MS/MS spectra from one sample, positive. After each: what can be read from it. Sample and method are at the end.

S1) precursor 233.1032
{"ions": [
  {"mz": 215.093, "h": 1.000, "ion": "C11H11N4O+ loss of H2O"},
  {"mz": 145.076, "h": 0.892, "ion": "C9H9N2+ loss of C2H4N2O2"},
  {"mz": 233.102, "h": 0.212, "ion": "C11H13N4O2+ (precursor)"},
  {"mz": 216.096, "h": 0.127},
  {"mz": 187.086, "h": 0.120},
  {"mz": 159.092, "h": 0.116, "ion": "C10H11N2+ loss of CH2N2O2"},
  {"mz": 146.079, "h": 0.100},
  {"mz": 119.060, "h": 0.086, "ion": "C7H7N2+"},
  {"mz": 119.086, "h": 0.054, "ion": "C9H11+"},
  {"mz": 105.070, "h": 0.045, "ion": "C8H9+"}
]}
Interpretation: Ion C11H13N4O2+, likely [M+H]+ of C11H12N4O2; structure open. Estimated probability 0.94. RT = 1.8 min.
Ranked candidates for C11H12N4O2 [M+H]+: 3-[1-(4-aminophenyl)triazol-4-yl]propanoic acid, Nc1ccc(-n2cc(CCC(=O)O)nn2)cc1 (0.18); none of these (0.82)

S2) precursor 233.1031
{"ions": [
  {"mz": 215.093, "h": 1.000, "ion": "C11H11N4O+ loss of H2O"},
  {"mz": 145.076, "h": 0.966, "ion": "C9H9N2+ loss of C2H4N2O2"},
  {"mz": 233.103, "h": 0.200, "ion": "C11H13N4O2+ (precursor)"},
  {"mz": 216.096, "h": 0.143},
  {"mz": 187.087, "h": 0.122},
  {"mz": 159.092, "h": 0.121, "ion": "C10H11N2+ loss of CH2N2O2"},
  {"mz": 146.080, "h": 0.100},
  {"mz": 119.061, "h": 0.093, "ion": "C7H7N2+"},
  {"mz": 118.065, "h": 0.024},
  {"mz": 128.050, "h": 0.018}
]}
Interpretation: Ion C11H13N4O2+, likely [M+H]+ of C11H12N4O2; structure open. Estimated probability 0.90. RT = 1.3 min.
Ranked candidates for C11H12N4O2 [M+H]+: 3-[1-(4-aminophenyl)triazol-4-yl]propanoic acid, Nc1ccc(-n2cc(CCC(=O)O)nn2)cc1 (0.17); none of these (0.83)

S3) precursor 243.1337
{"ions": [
  {"mz": 86.097, "h": 1.000, "ion": "C5H12N+"},
  {"mz": 84.045, "h": 0.744, "ion": "C4H6NO+"},
  {"mz": 132.102, "h": 0.456, "ion": "C6H14NO2+"},
  {"mz": 197.128, "h": 0.244, "ion": "C10H17N2O2+ loss of CH2O2"},
  {"mz": 87.100, "h": 0.066},
  {"mz": 129.066, "h": 0.044, "ion": "C5H9N2O2+"},
  {"mz": 141.065, "h": 0.035},
  {"mz": 243.135, "h": 0.034, "ion": "C11H19N2O4+ (precursor)"},
  {"mz": 85.048, "h": 0.029},
  {"mz": 100.076, "h": 0.028, "ion": "C5H10NO+"}
]}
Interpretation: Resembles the [M+H]+ spectrum of Pyroglutamylvaline (CC(C)C(NC(=O)C1CCC(=O)N1)C(=O)O, m/z 229.1183); the precursor differs by +CH2. Likely C11H18N2O4, observed as [M+H]+. Likely change: one more CH2 (methylated form or homolog). The formula is firmer than the structure. RT = 1.9 min

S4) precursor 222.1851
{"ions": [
  {"mz": 123.080, "h": 1.000, "ion": "C8H11O+ loss of C6H13N"},
  {"mz": 95.086, "h": 0.928, "ion": "C7H11+"},
  {"mz": 84.081, "h": 0.829, "ion": "C5H10N+"},
  {"mz": 149.023, "h": 0.280},
  {"mz": 67.055, "h": 0.085, "ion": "C5H7+"},
  {"mz": 155.974, "h": 0.085},
  {"mz": 124.084, "h": 0.084},
  {"mz": 95.050, "h": 0.078, "ion": "C6H7O+"},
  {"mz": 96.089, "h": 0.070},
  {"mz": 107.085, "h": 0.068, "ion": "C8H11+"}
]}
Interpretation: Composition C14H24NO+; not identified further. Estimated probability 0.96. RT = 1.7 min

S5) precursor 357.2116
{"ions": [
  {"mz": 89.060, "h": 1.000, "ion": "C4H9O2+"},
  {"mz": 74.097, "h": 0.606},
  {"mz": 101.060, "h": 0.392, "ion": "C5H9O2+"},
  {"mz": 57.034, "h": 0.346, "ion": "C3H5O+"},
  {"mz": 133.086, "h": 0.269},
  {"mz": 87.044, "h": 0.260, "ion": "C4H7O2+"},
  {"mz": 145.086, "h": 0.146},
  {"mz": 59.050, "h": 0.071, "ion": "C3H7O+"},
  {"mz": 57.070, "h": 0.052, "ion": "C4H9+"},
  {"mz": 90.063, "h": 0.048}
]}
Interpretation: Ion C15H33O9+, likely [M+H]+ of C15H32O9; structure open. Class: Glycerolipids. Estimated probability 0.97. RT = 1.4 min.
Ranked candidates for C15H32O9 [M+H]+: 1,3-bis[2-[2-(2-hydroxyethoxy)ethoxy]ethoxy]propan-2-ol, OCCOCCOCCOCC(O)COCCOCCOCCO (0.16); none of these (0.84)

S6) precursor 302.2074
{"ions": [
  {"mz": 302.207, "h": 1.000, "ion": "C14H28N3O4+ (precursor)"},
  {"mz": 74.097, "h": 0.581, "ion": "C4H12N+"},
  {"mz": 199.144, "h": 0.384, "ion": "C10H19N2O2+"},
  {"mz": 227.139, "h": 0.256, "ion": "C11H19N2O3+ loss of C3H9NO"},
  {"mz": 217.154, "h": 0.254, "ion": "C10H21N2O3+ loss of C4H7NO"},
  {"mz": 215.139, "h": 0.248, "ion": "C10H19N2O3+ loss of C4H9NO"},
  {"mz": 102.091, "h": 0.236, "ion": "C5H12NO+"},
  {"mz": 58.066, "h": 0.227, "ion": "C3H8N+"},
  {"mz": 84.081, "h": 0.186, "ion": "C5H10N+"},
  {"mz": 114.092, "h": 0.158, "ion": "C6H12NO+"}
]}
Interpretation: Ion formula probably C14H28N3O4+. Estimated probability 0.58. RT = 1.1 min

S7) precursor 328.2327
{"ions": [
  {"mz": 89.060, "h": 1.000, "ion": "C4H9O2+"},
  {"mz": 133.086, "h": 0.499},
  {"mz": 283.174, "h": 0.166, "ion": "C12H27O7+ loss of C2H7N"},
  {"mz": 177.112, "h": 0.134, "ion": "C8H17O4+"},
  {"mz": 74.097, "h": 0.093},
  {"mz": 134.089, "h": 0.043},
  {"mz": 90.064, "h": 0.036},
  {"mz": 239.148, "h": 0.032},
  {"mz": 195.122, "h": 0.029},
  {"mz": 187.112, "h": 0.028}
]}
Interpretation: Ion C14H34NO7+, likely [M+NH4]+ of C14H30O7; structure open. Class: Organooxygen compounds. Estimated probability 0.94. RT = 1.2 min.
Ranked candidates for C14H30O7 [M+NH4]+: CCOCCOCCOCCOCCOCCOCCO (0.48); CCC(O)COCCOCCOCCOCCOCCO (0.03); none of these (0.49)

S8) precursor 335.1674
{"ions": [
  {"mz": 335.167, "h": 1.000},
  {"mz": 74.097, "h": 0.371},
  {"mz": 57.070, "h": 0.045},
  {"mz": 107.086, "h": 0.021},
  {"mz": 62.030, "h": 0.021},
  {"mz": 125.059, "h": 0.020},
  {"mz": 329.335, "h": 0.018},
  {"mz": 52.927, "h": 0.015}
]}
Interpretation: No annotation. RT = 1.1 min

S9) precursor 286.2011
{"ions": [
  {"mz": 74.097, "h": 1.000},
  {"mz": 57.071, "h": 0.108, "ion": "C4H9+"},
  {"mz": 81.070, "h": 0.077, "ion": "C6H9+"},
  {"mz": 86.060, "h": 0.077},
  {"mz": 95.086, "h": 0.072, "ion": "C7H11+"},
  {"mz": 109.065, "h": 0.068, "ion": "C7H9O+"},
  {"mz": 93.070, "h": 0.067, "ion": "C7H9+"},
  {"mz": 97.065, "h": 0.066, "ion": "C6H9O+"},
  {"mz": 212.107, "h": 0.062},
  {"mz": 213.127, "h": 0.060}
]}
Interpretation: Composition C15H28NO4+; not identified further. Estimated probability 1.00. RT = 1.5 min

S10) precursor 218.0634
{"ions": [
  {"mz": 200.053, "h": 1.000, "ion": "C6H11NNaO5+ loss of H2O"},
  {"mz": 194.944, "h": 0.952},
  {"mz": 57.034, "h": 0.304, "ion": "C3H5O+"},
  {"mz": 152.032, "h": 0.241},
  {"mz": 86.061, "h": 0.241, "ion": "C4H8NO+"},
  {"mz": 73.047, "h": 0.198},
  {"mz": 69.034, "h": 0.189, "ion": "C4H5O+"},
  {"mz": 126.016, "h": 0.154, "ion": "C3H5NNaO3+ loss of C3H8O3"},
  {"mz": 91.057, "h": 0.146},
  {"mz": 93.070, "h": 0.143}
]}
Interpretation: Composition C6H13NNaO6+; not identified further. This ion alone may not settle the call. Estimated probability 0.97. RT = 0.9 min

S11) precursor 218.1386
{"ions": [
  {"mz": 100.112, "h": 1.000, "ion": "C6H14N+"},
  {"mz": 100.040, "h": 0.626, "ion": "C4H6NO2+"},
  {"mz": 194.943, "h": 0.626},
  {"mz": 200.053, "h": 0.564},
  {"mz": 83.086, "h": 0.390, "ion": "C6H11+"},
  {"mz": 200.128, "h": 0.314, "ion": "C10H18NO3+ loss of H2O"},
  {"mz": 101.024, "h": 0.270, "ion": "C4H5O3+"},
  {"mz": 55.055, "h": 0.183, "ion": "C4H7+"},
  {"mz": 119.086, "h": 0.163, "ion": "C9H11+ loss of CH9NO4"},
  {"mz": 57.034, "h": 0.139, "ion": "C3H5O+"}
]}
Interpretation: Composition C10H20NO4+; not identified further. Estimated probability 0.98. RT = 1.4 min

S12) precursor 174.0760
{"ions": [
  {"mz": 57.034, "h": 1.000, "ion": "C3H5O+"},
  {"mz": 148.097, "h": 0.519},
  {"mz": 174.076, "h": 0.476, "ion": "C7H12NO4+ (precursor)"},
  {"mz": 146.081, "h": 0.437, "ion": "C6H12NO3+ loss of CO"},
  {"mz": 104.071, "h": 0.281, "ion": "C4H10NO2+ loss of C3H2O2"},
  {"mz": 128.071, "h": 0.258, "ion": "C6H10NO2+ loss of CH2O2"},
  {"mz": 132.081, "h": 0.217},
  {"mz": 132.065, "h": 0.178, "ion": "C5H10NO3+ loss of C2H2O"},
  {"mz": 158.081, "h": 0.177},
  {"mz": 56.050, "h": 0.148, "ion": "C3H6N+"}
]}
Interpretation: Composition C7H12NO4+; not identified further. Estimated probability 0.98. RT = 1.8 min

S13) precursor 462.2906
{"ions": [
  {"mz": 89.060, "h": 1.000, "ion": "C4H9O2+"},
  {"mz": 133.086, "h": 0.571},
  {"mz": 74.097, "h": 0.240},
  {"mz": 101.060, "h": 0.188, "ion": "C5H9O2+"},
  {"mz": 145.086, "h": 0.159},
  {"mz": 57.034, "h": 0.103, "ion": "C3H5O+"},
  {"mz": 87.044, "h": 0.085, "ion": "C4H7O2+"},
  {"mz": 177.112, "h": 0.080, "ion": "C8H17O4+"},
  {"mz": 90.063, "h": 0.052},
  {"mz": 134.089, "h": 0.041}
]}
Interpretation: Composition C19H44NO11+; not identified further. Class: Glycerolipids. Estimated probability 0.99. RT = 2.0 min

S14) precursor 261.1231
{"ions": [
  {"mz": 120.081, "h": 1.000, "ion": "C8H10N+"},
  {"mz": 86.060, "h": 0.496, "ion": "C4H8NO+"},
  {"mz": 261.124, "h": 0.454, "ion": "C14H17N2O3+ (precursor)"},
  {"mz": 70.066, "h": 0.246, "ion": "C4H8N+"},
  {"mz": 170.069, "h": 0.197, "ion": "C7H10N2O3+•"},
  {"mz": 74.097, "h": 0.177, "ion": "C4H12N+"},
  {"mz": 136.075, "h": 0.157, "ion": "C8H10NO+"},
  {"mz": 121.084, "h": 0.136},
  {"mz": 107.049, "h": 0.133, "ion": "C7H7O+"},
  {"mz": 71.050, "h": 0.116, "ion": "C4H7O+"}
]}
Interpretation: Composition C14H17N2O3+; not identified further. Class: Carboxylic acids and derivatives. Estimated probability 1.00. RT = 1.3 min

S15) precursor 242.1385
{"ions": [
  {"mz": 74.097, "h": 1.000},
  {"mz": 57.071, "h": 0.122, "ion": "C4H9+"},
  {"mz": 123.080, "h": 0.072, "ion": "C8H11O+"},
  {"mz": 81.070, "h": 0.070, "ion": "C6H9+"},
  {"mz": 107.086, "h": 0.051, "ion": "C8H11+"},
  {"mz": 95.086, "h": 0.048, "ion": "C7H11+"},
  {"mz": 102.092, "h": 0.046},
  {"mz": 95.050, "h": 0.042, "ion": "C6H7O+"},
  {"mz": 75.100, "h": 0.039},
  {"mz": 114.091, "h": 0.039}
]}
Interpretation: Composition C12H20NO4+; not identified further. Estimated probability 0.99. RT = 1.3 min

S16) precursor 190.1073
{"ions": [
  {"mz": 72.081, "h": 1.000, "ion": "C4H10N+"},
  {"mz": 144.102, "h": 0.623, "ion": "C7H14NO2+ loss of CH2O2"},
  {"mz": 167.977, "h": 0.307},
  {"mz": 139.982, "h": 0.196},
  {"mz": 116.966, "h": 0.103},
  {"mz": 105.963, "h": 0.091},
  {"mz": 162.054, "h": 0.061},
  {"mz": 145.103, "h": 0.061},
  {"mz": 135.117, "h": 0.057},
  {"mz": 154.969, "h": 0.056}
]}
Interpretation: Composition C8H16NO4+; not identified further. Class: Carboxylic acids and derivatives. Estimated probability 1.00. RT = 1.4 min

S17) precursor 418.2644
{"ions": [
  {"mz": 89.060, "h": 1.000, "ion": "C4H9O2+"},
  {"mz": 133.086, "h": 0.539},
  {"mz": 74.097, "h": 0.331},
  {"mz": 101.060, "h": 0.272, "ion": "C5H9O2+"},
  {"mz": 145.086, "h": 0.208},
  {"mz": 57.034, "h": 0.187, "ion": "C3H5O+"},
  {"mz": 71.086, "h": 0.106, "ion": "C5H11+"},
  {"mz": 57.071, "h": 0.083, "ion": "C4H9+"},
  {"mz": 149.023, "h": 0.079, "ion": "C8H5O3+"},
  {"mz": 87.045, "h": 0.059, "ion": "C4H7O2+"}
]}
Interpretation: Composition C17H40NO10+; not identified further. Class: Glycerolipids. Estimated probability 1.00. RT = 1.7 min

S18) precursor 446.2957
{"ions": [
  {"mz": 74.097, "h": 1.000},
  {"mz": 89.060, "h": 0.473, "ion": "C4H9O2+"},
  {"mz": 133.086, "h": 0.271},
  {"mz": 57.070, "h": 0.113, "ion": "C4H9+"},
  {"mz": 87.045, "h": 0.086, "ion": "C4H7O2+"},
  {"mz": 145.085, "h": 0.073},
  {"mz": 71.086, "h": 0.071, "ion": "C5H11+"},
  {"mz": 101.060, "h": 0.064, "ion": "C5H9O2+"},
  {"mz": 91.057, "h": 0.057},
  {"mz": 73.047, "h": 0.056}
]}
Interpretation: Composition C19H44NO10+; not identified further. Class: Organooxygen compounds. Estimated probability 0.99. RT = 1.7 min

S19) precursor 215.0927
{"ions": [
  {"mz": 145.076, "h": 1.000, "ion": "C9H9N2+ loss of C2H2N2O"},
  {"mz": 215.092, "h": 0.488, "ion": "C11H11N4O+ (precursor)"},
  {"mz": 194.943, "h": 0.220},
  {"mz": 200.053, "h": 0.209},
  {"mz": 119.061, "h": 0.133, "ion": "C7H7N2+ loss of C4H4N2O"},
  {"mz": 146.080, "h": 0.106},
  {"mz": 187.087, "h": 0.103},
  {"mz": 159.092, "h": 0.099, "ion": "C10H11N2+ loss of CN2O"},
  {"mz": 57.034, "h": 0.055, "ion": "C3H5O+"},
  {"mz": 155.070, "h": 0.052}
]}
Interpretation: Composition C11H11N4O+; not identified further. This ion alone may not settle the call. Estimated probability 0.97. RT = 1.3 min

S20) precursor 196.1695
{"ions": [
  {"mz": 74.097, "h": 1.000, "ion": "C4H12N+"},
  {"mz": 97.065, "h": 0.509, "ion": "C6H9O+ loss of C6H13N"},
  {"mz": 196.169, "h": 0.441, "ion": "C12H22NO+ (precursor)"},
  {"mz": 100.076, "h": 0.307, "ion": "C5H10NO+ loss of C7H12"},
  {"mz": 83.086, "h": 0.246, "ion": "C6H11+"},
  {"mz": 81.070, "h": 0.157, "ion": "C6H9+"},
  {"mz": 95.050, "h": 0.139, "ion": "C6H7O+"},
  {"mz": 100.112, "h": 0.136, "ion": "C6H14N+ loss of C6H8O"},
  {"mz": 114.092, "h": 0.118, "ion": "C6H12NO+ loss of C6H10"},
  {"mz": 99.044, "h": 0.095}
]}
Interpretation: Composition C12H22NO+; not identified further. Estimated probability 0.97. RT = 1.0 min

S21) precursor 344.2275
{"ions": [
  {"mz": 89.060, "h": 1.000, "ion": "C4H9O2+"},
  {"mz": 133.086, "h": 0.477},
  {"mz": 74.097, "h": 0.318},
  {"mz": 177.112, "h": 0.083, "ion": "C8H17O4+"},
  {"mz": 90.064, "h": 0.046},
  {"mz": 327.200, "h": 0.044},
  {"mz": 87.045, "h": 0.035},
  {"mz": 57.071, "h": 0.034},
  {"mz": 134.090, "h": 0.027},
  {"mz": 114.092, "h": 0.021}
]}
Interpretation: Composition C14H34NO8+; not identified further. Class: Organooxygen compounds. Estimated probability 1.00. RT = 1.7 min

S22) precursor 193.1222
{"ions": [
  {"mz": 135.044, "h": 1.000, "ion": "C8H7O2+ loss of C4H10"},
  {"mz": 141.970, "h": 0.822},
  {"mz": 170.973, "h": 0.816},
  {"mz": 135.080, "h": 0.728, "ion": "C9H11O+ loss of C3H6O"},
  {"mz": 177.054, "h": 0.380},
  {"mz": 93.070, "h": 0.328, "ion": "C7H9+"},
  {"mz": 154.050, "h": 0.291},
  {"mz": 58.066, "h": 0.291},
  {"mz": 107.086, "h": 0.291, "ion": "C8H11+ loss of C4H6O2"},
  {"mz": 193.121, "h": 0.264, "ion": "C12H17O2+ (precursor)"}
]}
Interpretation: Composition C12H17O2+; not identified further. Estimated probability 0.97. RT = 1.9 min

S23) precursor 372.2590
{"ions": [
  {"mz": 89.060, "h": 1.000, "ion": "C4H9O2+"},
  {"mz": 133.086, "h": 0.511},
  {"mz": 74.097, "h": 0.428},
  {"mz": 177.112, "h": 0.117, "ion": "C8H17O4+"},
  {"mz": 327.200, "h": 0.080},
  {"mz": 218.893, "h": 0.057},
  {"mz": 90.063, "h": 0.045},
  {"mz": 57.070, "h": 0.043, "ion": "C4H9+"},
  {"mz": 134.089, "h": 0.042},
  {"mz": 87.044, "h": 0.036}
]}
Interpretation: Composition C16H38NO8+; not identified further. Estimated probability 0.99. RT = 1.6 min

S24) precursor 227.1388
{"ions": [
  {"mz": 86.097, "h": 1.000, "ion": "C5H12N+"},
  {"mz": 86.061, "h": 0.557, "ion": "C4H8NO+"},
  {"mz": 227.139, "h": 0.467, "ion": "C11H19N2O3+ (precursor)"},
  {"mz": 68.050, "h": 0.446, "ion": "C4H6N+"},
  {"mz": 181.133, "h": 0.326, "ion": "C10H17N2O+ loss of CH2O2"},
  {"mz": 153.139, "h": 0.289, "ion": "C9H17N2+ loss of C2H2O3"},
  {"mz": 70.066, "h": 0.140, "ion": "C4H8N+"},
  {"mz": 124.112, "h": 0.061, "ion": "C8H14N+"},
  {"mz": 209.129, "h": 0.060, "ion": "C11H17N2O2+ loss of H2O"},
  {"mz": 199.144, "h": 0.051, "ion": "C10H19N2O2+ loss of CO"}
]}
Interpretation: Ion C11H19N2O3+, likely [M+H]+ of C11H18N2O3; structure open. Class: Carboxylic acids and derivatives. Estimated probability 0.94. RT = 1.6 min.
Ranked candidates for C11H18N2O3 [M+H]+: CC(C)CC1NC(=O)C2C(O)CCN2C1=O (0.27); cyclo(L-Leu-L-4-Hyp), CC(C)CC1NC(=O)C2CC(O)CN2C1=O (0.12); cyclo(2-Hydroxy-Pro-Leu), CC(C)CC1NC(=O)C2(O)CCCN2C1=O (0.09); CCC(C)C1NC(=O)C2C(O)CCN2C1=O (0.06); CC(C)CC1N=C(O)C2CCC(O)N2C1=O (0.06); none of these (0.40)

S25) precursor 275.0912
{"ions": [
  {"mz": 151.039, "h": 1.000, "ion": "C8H7O3+"},
  {"mz": 123.044, "h": 0.859, "ion": "C7H7O2+"},
  {"mz": 137.060, "h": 0.193, "ion": "C8H9O2+"},
  {"mz": 137.023, "h": 0.098, "ion": "C7H5O3+"},
  {"mz": 152.042, "h": 0.098},
  {"mz": 74.097, "h": 0.096},
  {"mz": 124.047, "h": 0.087},
  {"mz": 215.091, "h": 0.071},
  {"mz": 145.076, "h": 0.068},
  {"mz": 260.138, "h": 0.042}
]}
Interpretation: Composition C15H15O5+; not identified further. Estimated probability 1.00. RT = 1.6 min

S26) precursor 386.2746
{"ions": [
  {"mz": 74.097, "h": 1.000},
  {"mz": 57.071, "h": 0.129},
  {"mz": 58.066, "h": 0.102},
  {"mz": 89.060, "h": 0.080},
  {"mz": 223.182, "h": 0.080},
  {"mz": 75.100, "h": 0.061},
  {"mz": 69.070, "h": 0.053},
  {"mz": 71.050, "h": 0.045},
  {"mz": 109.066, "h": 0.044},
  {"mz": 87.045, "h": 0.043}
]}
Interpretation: Unassigned. RT = 1.3 min

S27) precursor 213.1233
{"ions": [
  {"mz": 102.092, "h": 1.000, "ion": "C5H12NO+"},
  {"mz": 213.124, "h": 0.810, "ion": "C10H17N2O3+ (precursor)"},
  {"mz": 84.081, "h": 0.448, "ion": "C5H10N+"},
  {"mz": 112.076, "h": 0.433, "ion": "C6H10NO+"},
  {"mz": 157.097, "h": 0.389, "ion": "C7H13N2O2+ loss of C3H4O"},
  {"mz": 100.076, "h": 0.305, "ion": "C5H10NO+"},
  {"mz": 196.169, "h": 0.303},
  {"mz": 70.066, "h": 0.301, "ion": "C4H8N+"},
  {"mz": 155.082, "h": 0.211, "ion": "C7H11N2O2+ loss of C3H6O"},
  {"mz": 59.050, "h": 0.186, "ion": "C3H7O+"}
]}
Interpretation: Composition C10H17N2O3+; not identified further. Estimated probability 0.91. RT = 1.0 min

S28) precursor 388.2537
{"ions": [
  {"mz": 74.097, "h": 1.000},
  {"mz": 89.060, "h": 0.957, "ion": "C4H9O2+"},
  {"mz": 133.086, "h": 0.432},
  {"mz": 57.071, "h": 0.111, "ion": "C4H9+"},
  {"mz": 177.113, "h": 0.085, "ion": "C8H17O4+"},
  {"mz": 149.023, "h": 0.072, "ion": "C8H5O3+"},
  {"mz": 149.096, "h": 0.065, "ion": "C10H13O+"},
  {"mz": 209.152, "h": 0.064},
  {"mz": 90.063, "h": 0.062},
  {"mz": 125.096, "h": 0.056, "ion": "C8H13O+"}
]}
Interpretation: Composition C16H38NO9+; not identified further. Class: Organooxygen compounds. Estimated probability 0.91. RT = 1.9 min

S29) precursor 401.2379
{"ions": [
  {"mz": 89.060, "h": 1.000, "ion": "C4H9O2+"},
  {"mz": 74.097, "h": 0.725},
  {"mz": 133.086, "h": 0.365},
  {"mz": 101.060, "h": 0.250, "ion": "C5H9O2+"},
  {"mz": 57.034, "h": 0.201, "ion": "C3H5O+"},
  {"mz": 87.045, "h": 0.109, "ion": "C4H7O2+"},
  {"mz": 145.086, "h": 0.107},
  {"mz": 57.071, "h": 0.069, "ion": "C4H9+"},
  {"mz": 59.050, "h": 0.043, "ion": "C3H7O+"},
  {"mz": 90.063, "h": 0.036}
]}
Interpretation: Ion C17H37O10+, likely [M+H]+ of C17H36O10; structure open. Estimated probability 0.95. RT = 1.7 min.
Ranked candidates for C17H36O10 [M+H]+: OCCOCCOCCOCCOCC(O)COCCOCCOCCO (in silico) (0.08); OCCOCCOCCOCCOCC(CO)OCCOCCOCCO (in silico) (0.03); none of these (0.89)

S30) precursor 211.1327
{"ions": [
  {"mz": 99.044, "h": 1.000, "ion": "C5H7O2+"},
  {"mz": 95.049, "h": 0.416, "ion": "C6H7O+"},
  {"mz": 109.065, "h": 0.406, "ion": "C7H9O+"},
  {"mz": 83.050, "h": 0.385, "ion": "C5H7O+"},
  {"mz": 71.050, "h": 0.372, "ion": "C4H7O+"},
  {"mz": 55.055, "h": 0.275, "ion": "C4H7+"},
  {"mz": 93.070, "h": 0.264, "ion": "C7H9+"},
  {"mz": 135.081, "h": 0.254, "ion": "C9H11O+ loss of C3H8O2"},
  {"mz": 95.086, "h": 0.251, "ion": "C7H11+"},
  {"mz": 107.086, "h": 0.251, "ion": "C8H11+"}
]}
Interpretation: Composition C12H19O3+; not identified further. Estimated probability 1.00. RT = 1.8 min

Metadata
Source given for the study: environmental samples
Instrument: Q Exactive HF
Preparation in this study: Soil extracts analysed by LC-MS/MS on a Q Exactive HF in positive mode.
Setting: forest
Material: forest soil
Method: positive mode LC-MS/MS, Q Exactive HF
Study: Tuebingen Forest Soil Meta-Metabolome
